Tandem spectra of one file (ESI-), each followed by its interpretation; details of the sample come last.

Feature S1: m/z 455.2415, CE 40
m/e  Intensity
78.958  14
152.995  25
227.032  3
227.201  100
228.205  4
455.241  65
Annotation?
LPG 14:0, C20H41O9P, [M-H]-; lysophosphatidylglycerol by its class-specific fragments. It comes off at 8.8 min.
Assigned peaks: 455.241 precursor; 227.201 C14H27O2-; 152.995 C3H6O5P-; 78.958 O3P-

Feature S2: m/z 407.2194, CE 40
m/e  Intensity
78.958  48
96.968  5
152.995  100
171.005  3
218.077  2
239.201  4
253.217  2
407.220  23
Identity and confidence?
Ion formula C19H36O7P-; adduct and structure open. Likely class: Glycerophospholipids. It comes off at 9.0 min.
Assigned peaks: 407.220 precursor; 239.201 C15H27O2-; 152.995 C3H6O5P-; 96.968 H2O4P-; 78.958 O3P-

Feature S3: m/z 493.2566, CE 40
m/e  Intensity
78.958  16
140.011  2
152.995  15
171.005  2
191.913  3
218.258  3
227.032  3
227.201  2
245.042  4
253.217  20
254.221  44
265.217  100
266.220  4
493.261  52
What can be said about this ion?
lysophosphatidylglycerol; LPG 17:2; C23H43O9P; [M-H]-. It comes off at 9.0 min.
Assigned peaks: 265.217 C17H29O2-; 253.217 C16H29O2-; 152.995 C3H6O5P-; 78.958 O3P-

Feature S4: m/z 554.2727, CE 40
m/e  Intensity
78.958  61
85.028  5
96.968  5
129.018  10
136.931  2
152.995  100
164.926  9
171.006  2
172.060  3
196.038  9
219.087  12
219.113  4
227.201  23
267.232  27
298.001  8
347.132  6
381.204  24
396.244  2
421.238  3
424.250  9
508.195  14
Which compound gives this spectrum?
Ion C24H45NO11P-, likely [M-H]- of C24H46NO11P; structure open. Likely class: Glycerophospholipids. It comes off at 8.4 min.
Assigned peaks: 381.204 C17H34O7P-; 267.232 C17H31O2-; 227.201 C14H27O2-; 219.113 C10H20O3P-; 219.087 C9H15O6-; 196.038 C5H11NO5P-; 152.995 C3H6O5P-; 129.018 C5H5O4-; 96.968 H2O4P-; 85.028 C4H5O2-; 78.958 O3P-

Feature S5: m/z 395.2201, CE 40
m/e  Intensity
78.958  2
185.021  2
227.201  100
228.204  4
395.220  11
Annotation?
Ion C18H36O7P-, likely [M-H]- of C18H37O7P; structure open. Likely class: Glycerophospholipids. It comes off at 8.8 min.
Assigned peaks: 395.220 precursor; 227.201 C14H27O2-
Possible structures for C18H37O7P [M-H]- (probability): CCCCCCCCCCCCCC(=O)OCC(O)COP(=O)(O)OC (in silico): 0.14; (2-methoxy-3-phosphonooxypropyl) tetradecanoate, CCCCCCCCCCCCCC(=O)OCC(COP(=O)(O)O)OC: 0.05; CCCCCCCCCCCCCC(=O)OC(CO)COP(=O)(O)OC (in silico): 0.04; something else: 0.77

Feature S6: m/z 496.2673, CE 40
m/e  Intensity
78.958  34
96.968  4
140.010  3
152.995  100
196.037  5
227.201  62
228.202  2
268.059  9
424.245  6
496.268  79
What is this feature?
Ion formula C22H43NO9P-; adduct and structure open. Likely class: Glycerophospholipids. It comes off at 8.4 min.
Assigned peaks: 496.268 precursor; 424.245 C19H39NO7P- (loss of C3H4O2); 227.201 C14H27O2-; 196.037 C5H11NO5P-; 152.995 C3H6O5P-; 78.958 O3P-

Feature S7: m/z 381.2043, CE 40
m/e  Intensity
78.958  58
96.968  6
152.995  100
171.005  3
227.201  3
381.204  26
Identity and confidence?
[M-H]- of LPA 14:0, C17H35O7P. It comes off at 8.9 min.
Assigned peaks: 381.204 precursor; 152.995 C3H6O5P-; 96.968 H2O4P-; 78.958 O3P-

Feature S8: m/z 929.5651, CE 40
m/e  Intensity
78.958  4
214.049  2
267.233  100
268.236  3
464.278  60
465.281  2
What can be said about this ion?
Ion formula C44H87N2O14P2-; adduct and structure open. It comes off at 9.0 min.
Assigned peaks: 267.233 C17H31O2-

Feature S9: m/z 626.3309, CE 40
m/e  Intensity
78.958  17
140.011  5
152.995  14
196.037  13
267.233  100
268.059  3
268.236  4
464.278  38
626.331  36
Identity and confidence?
Ion C28H53NO12P-, likely [M-H]- of C28H54NO12P; structure open. Likely class: Glycerophospholipids. It comes off at 9.1 min.
Assigned peaks: 626.331 precursor; 464.278 C22H43NO7P-; 267.233 C17H31O2-; 196.037 C5H11NO5P-; 152.995 C3H6O5P-; 140.011 C2H7NO4P-; 78.958 O3P-

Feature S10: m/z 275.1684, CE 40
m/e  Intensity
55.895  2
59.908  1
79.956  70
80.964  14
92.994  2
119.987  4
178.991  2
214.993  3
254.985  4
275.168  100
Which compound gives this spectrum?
Ion C14H27O3S-, likely [M-H]- of C14H28O3S; structure open. Likely class: Organic sulfonic acids and derivatives. It comes off at 8.8 min.
Assigned peaks: 275.168 precursor; 80.964 HO3S-
Possible structures for C14H28O3S [M-H]- (probability): tetradec-1-ene-1-sulfonic acid, CCCCCCCCCCCCC=CS(=O)(=O)O: 0.44; something else: 0.56

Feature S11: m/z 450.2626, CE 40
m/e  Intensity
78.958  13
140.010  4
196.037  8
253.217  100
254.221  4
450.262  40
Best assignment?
lysophosphatidylethanolamine; LPE 16:1; C21H42NO7P; [M-H]-. The chain is known only by its carbons and double bonds. It comes off at 8.7 min.
Assigned peaks: 450.262 precursor; 253.217 C16H29O2-; 196.037 C5H11NO5P-; 140.010 C2H7NO4P-; 78.958 O3P-

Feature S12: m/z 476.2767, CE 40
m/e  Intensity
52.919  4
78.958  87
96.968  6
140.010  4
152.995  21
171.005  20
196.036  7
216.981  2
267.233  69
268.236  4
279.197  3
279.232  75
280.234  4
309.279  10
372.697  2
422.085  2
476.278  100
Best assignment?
Level 3: LPE 18:2 | C23H44NO7P | [M-H]-. The chain is known only by its carbons and double bonds. It comes off at 9.1 min.
Assigned peaks: 476.278 precursor; 279.232 C18H31O2-; 267.233 C17H31O2-; 196.036 C5H11NO5P-; 171.005 C3H8O6P-; 152.995 C3H6O5P-; 140.010 C2H7NO4P-; 96.968 H2O4P-; 78.958 O3P-

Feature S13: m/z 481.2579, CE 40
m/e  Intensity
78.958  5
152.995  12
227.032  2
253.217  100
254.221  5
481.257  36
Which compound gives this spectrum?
[M-H]- of LPG 16:1, C22H43O9P (rule-based lipid annotation). Double-bond position and branching are not determined. It comes off at 8.8 min.
Assigned peaks: 481.257 precursor; 253.217 C16H29O2-; 152.995 C3H6O5P-; 78.958 O3P-

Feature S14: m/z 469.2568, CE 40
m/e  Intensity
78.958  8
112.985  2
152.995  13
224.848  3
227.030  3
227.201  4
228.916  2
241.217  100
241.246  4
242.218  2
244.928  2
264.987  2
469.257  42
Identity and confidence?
LPG 15:0, C21H43O9P, [M-H]-; lysophosphatidylglycerol by its class-specific fragments. Branching and the place of the chain on the backbone are not determined. It comes off at 9.0 min.
Assigned peaks: 469.257 precursor; 241.217 C15H29O2-; 152.995 C3H6O5P-; 78.958 O3P-

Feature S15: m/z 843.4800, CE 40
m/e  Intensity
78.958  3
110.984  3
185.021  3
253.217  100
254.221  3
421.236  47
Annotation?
Ion formula C40H77O14P2-; adduct and structure open. Likely class: Glycerophospholipids. This ion alone may not settle the call. It comes off at 9.0 min.
Assigned peaks: 253.217 C16H29O2-

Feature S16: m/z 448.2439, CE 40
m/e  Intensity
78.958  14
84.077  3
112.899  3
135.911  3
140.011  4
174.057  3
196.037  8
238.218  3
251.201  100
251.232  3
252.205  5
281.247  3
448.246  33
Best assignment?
Level 3: LPE 16:2 | C21H40NO7P | [M-H]-. It comes off at 8.2 min.
Assigned peaks: 448.246 precursor; 251.201 C16H27O2-; 196.037 C5H11NO5P-; 78.958 O3P-

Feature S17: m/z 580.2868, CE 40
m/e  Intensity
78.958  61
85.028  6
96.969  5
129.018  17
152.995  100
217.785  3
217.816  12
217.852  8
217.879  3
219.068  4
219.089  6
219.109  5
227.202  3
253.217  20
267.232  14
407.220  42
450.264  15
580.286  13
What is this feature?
Ion C26H47NO11P-, likely [M-H]- of C26H48NO11P; structure open. It comes off at 8.8 min.
Assigned peaks: 580.286 precursor; 407.220 C19H36O7P-; 267.232 C17H31O2-; 253.217 C16H29O2-; 152.995 C3H6O5P-; 129.018 C5H5O4-; 96.969 H2O4P-; 85.028 C4H5O2-; 78.958 O3P-

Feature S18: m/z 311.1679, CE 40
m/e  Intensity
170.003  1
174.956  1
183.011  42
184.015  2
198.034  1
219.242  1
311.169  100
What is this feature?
Ion C17H27O3S-, likely [M-H]- of C17H28O3S; structure open. Likely class: Benzene and substituted derivatives. It comes off at 8.7 min.
Assigned peaks: 311.169 precursor; 183.011 C8H7O3S-
Possible structures for C17H28O3S [M-H]- (probability): 4-undecan-3-ylbenzenesulfonic acid, CCCCCCCCC(CC)c1ccc(S(=O)(=O)O)cc1: 0.13; 4-undecan-6-ylbenzenesulfonic acid, CCCCCC(CCCCC)c1ccc(S(=O)(=O)O)cc1: 0.11; C11-LAS, CCCCCCC(CCCC)c1ccc(S(=O)(=O)O)cc1: 0.07; 4-undecan-2-ylbenzenesulfonic acid, CCCCCCCCCC(C)c1ccc(S(=O)(=O)O)cc1: 0.07; something else: 0.62

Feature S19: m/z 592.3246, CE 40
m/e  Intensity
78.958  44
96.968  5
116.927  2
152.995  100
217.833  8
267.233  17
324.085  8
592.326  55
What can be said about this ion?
Ion C28H51NO10P-, likely [M-H]- of C28H52NO10P; structure open. Likely class: Glycerophospholipids. It comes off at 9.2 min.
Assigned peaks: 592.326 precursor; 267.233 C17H31O2-; 152.995 C3H6O5P-; 96.968 H2O4P-; 78.958 O3P-
Possible structures for C28H52NO10P [M-H]- (probability): CCCCCCCC=CCCCCCCCC(=O)OCC(O)COP(=O)(O)OCC(NC(=O)CCCC)C(=O)O: 0.45; CCCCCCCC=CCCCCCCCC(=O)NC(COP(=O)(O)OCC(O)COC(=O)CCCC)C(=O)O: 0.04; something else: 0.51

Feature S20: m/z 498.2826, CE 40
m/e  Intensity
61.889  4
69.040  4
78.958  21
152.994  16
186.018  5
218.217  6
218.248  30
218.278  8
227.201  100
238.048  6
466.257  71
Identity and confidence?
Level 4: C22H45NO9P-. It comes off at 8.5 min.
Assigned peaks: 466.257 C21H41NO8P- (loss of CH4O); 238.048 C7H13NO6P-; 227.201 C14H27O2-; 152.994 C3H6O5P-; 78.958 O3P-

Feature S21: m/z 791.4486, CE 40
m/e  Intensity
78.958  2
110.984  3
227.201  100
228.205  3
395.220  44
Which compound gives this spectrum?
Ion formula C36H73O14P2-; adduct and structure open. Likely class: Glycerophospholipids. This ion alone may not settle the call. It comes off at 8.8 min.
Assigned peaks: 227.201 C14H27O2-

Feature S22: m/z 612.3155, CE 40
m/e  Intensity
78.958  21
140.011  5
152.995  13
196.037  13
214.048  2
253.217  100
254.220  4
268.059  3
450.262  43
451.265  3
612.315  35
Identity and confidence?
Ion C27H51NO12P-, likely [M-H]- of C27H52NO12P; structure open. Likely class: Glycerophospholipids. It comes off at 8.6 min.
Assigned peaks: 612.315 precursor; 450.262 C21H41NO7P-; 253.217 C16H29O2-; 196.037 C5H11NO5P-; 152.995 C3H6O5P-; 140.011 C2H7NO4P-; 78.958 O3P-
Possible structures for C27H52NO12P [M-H]- (probability): CCCCCCC=CCCCCCCCC(=O)OCC(O)COP(=O)(O)OCCNCC1(O)OCC(O)C(O)C1O (in silico): 0.18; CCCCCCC=CCCCCCCCC(=O)OC(COC1OC(CO)C(O)C(O)C1O)COP(=O)(O)OCCN (in silico): 0.03; something else: 0.79

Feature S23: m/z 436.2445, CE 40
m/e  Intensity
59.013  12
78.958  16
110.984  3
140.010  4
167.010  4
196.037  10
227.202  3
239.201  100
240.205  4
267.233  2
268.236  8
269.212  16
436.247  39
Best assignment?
[M-H]- of LPE 15:1, C20H40NO7P (rule-based lipid annotation). It comes off at 8.3 min.
Assigned peaks: 436.247 precursor; 269.212 C16H29O3-; 239.201 C15H27O2-; 196.037 C5H11NO5P-; 167.010 C4H8O5P-; 78.958 O3P-; 59.013 C2H3O2-

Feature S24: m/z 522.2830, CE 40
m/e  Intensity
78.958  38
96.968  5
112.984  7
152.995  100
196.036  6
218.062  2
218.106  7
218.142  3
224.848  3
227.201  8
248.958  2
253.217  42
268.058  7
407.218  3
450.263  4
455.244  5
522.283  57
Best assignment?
[M-H]- of LPS 18:1, C24H46NO9P. It comes off at 8.6 min.
Assigned peaks: 522.283 precursor; 450.263 C21H41NO7P- (loss of C3H4O2); 268.058 C8H15NO7P-; 253.217 C16H29O2-; 227.201 C14H27O2-; 196.036 C5H11NO5P-; 152.995 C3H6O5P-; 96.968 H2O4P-; 78.958 O3P-

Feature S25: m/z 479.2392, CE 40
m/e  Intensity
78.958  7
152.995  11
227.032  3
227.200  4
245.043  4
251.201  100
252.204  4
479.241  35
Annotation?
Fragments are those of a lysophosphatidylglycerol. Mass fits LPG 16:2, C22H41O9P, as [M-H]-. Double-bond position and branching are not determined. It comes off at 8.5 min.
Assigned peaks: 479.241 precursor; 251.201 C16H27O2-; 152.995 C3H6O5P-; 78.958 O3P-

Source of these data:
Source: Edwardsiella tarda
Instrument: Agilent 6470A
Material: Bacterial cells
Strain: ATCC 15947
Medium: M9 minimal medium
Time: 5 h
Treatment: control (no arginine)
This injection: sample source: Wild-type
Data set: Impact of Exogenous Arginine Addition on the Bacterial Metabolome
